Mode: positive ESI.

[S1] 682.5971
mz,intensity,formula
85.0286,90,C4H5O2+
85.1008,5,C6H13+
95.0858,5,C7H11+
109.1007,4,C8H13+
132.1015,6,
144.1014,11,
219.2083,4,
236.1492,12,C10H22NO5+
237.2214,4,C16H29O+
339.2513,5,C20H35O4+
446.3473,10,C24H48NO6+
474.3792,6,C26H52NO6+
682.5950,100,C41H80NO6+ precursor
Call: The ion is best explained as C41H80NO6+. Eluted at 1411 s.

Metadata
Species: Orbicella faveolata
Acquired on: impact II
Preparation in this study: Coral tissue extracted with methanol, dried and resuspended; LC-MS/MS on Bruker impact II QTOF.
Run details: material: coral tissue extract; time: Winter; health: healthy (SCTLD absent); setting: Looe
Data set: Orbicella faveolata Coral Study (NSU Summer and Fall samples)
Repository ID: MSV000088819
